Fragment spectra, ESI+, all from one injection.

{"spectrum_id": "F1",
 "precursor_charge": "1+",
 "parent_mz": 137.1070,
 "data": [[80.947, 5], [83.062, 6, "C4H7N2+ loss of C4H6"], [117.956, 5], [122.084, 7], [137.109, 100, "C8H13N2+ (precursor)"]]}
C8H13N2+; most likely C8H12N2 as [M+H]+. No structure assigned. Observed at 9.0 min.
Structure candidates for C8H12N2 [M+H]+, most likely first: 0.30 1-N-methylcyclohepta-2,4,7-triene-1,2-diamine, CNC1=CCC=CC=C1N | 0.15 N,n-dimethyl-1,4-phenylenediamine, CN(C)c1ccc(N)cc1 | 0.05 4-methyl-1,3-diazaspiro[4.4]nona-1,3-diene, CC1=NC=NC12CCCC2 | 0.04 2,6-Diethylpyrazine, CCc1cncc(CC)n1 | 0.46 none of these

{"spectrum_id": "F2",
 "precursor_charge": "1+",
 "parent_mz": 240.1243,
 "data": [[84.044, 4, "C4H6NO+"], [96.046, 9, "C5H6NO+"], [142.050, 4, "C6H8NO3+ loss of C6H10O"], [152.108, 16, "C9H14NO+ loss of C3H4O3"], [198.114, 100, "C10H16NO3+ loss of C2H2O"], [199.118, 11]]}
C12H18NO4+; most likely C12H17NO4 as [M+H]+. No structure assigned. Observed at 3.3 min.

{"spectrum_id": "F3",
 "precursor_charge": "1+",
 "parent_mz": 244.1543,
 "data": [[83.085, 20, "C6H11+"], [86.097, 100, "C5H12N+"], [113.060, 67, "C6H9O2+"], [120.083, 39], [132.103, 74, "C6H14NO2+"], [139.054, 20], [150.061, 20], [154.078, 32], [198.150, 59, "C11H20NO2+ loss of CH2O2"], [211.013, 22]]}
Composition C12H22NO4+; not identified further. Observed at 3.4 min.

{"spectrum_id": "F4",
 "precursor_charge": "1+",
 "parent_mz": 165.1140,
 "data": [[81.040, 6], [107.058, 28], [123.093, 10, "C7H11N2+ loss of CH2N2"], [124.087, 100, "C6H10N3+ loss of C2H3N"], [125.084, 13, "C5H9N4+ loss of C3H4"], [126.066, 4], [137.076, 4], [148.088, 25, "C8H10N3+ loss of NH3"], [149.081, 9, "C7H9N4+ loss of CH4"], [165.111, 30]]}
Composition C8H13N4+; not identified further. Observed at 10.0 min.

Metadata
Instrument: maXis 4G
Study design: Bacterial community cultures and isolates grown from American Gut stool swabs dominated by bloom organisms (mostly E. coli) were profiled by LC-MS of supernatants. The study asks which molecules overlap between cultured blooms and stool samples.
This injection: run type: blank
Dataset: AMG Bloom Attack
Tags: bacteria, cultures, bloom
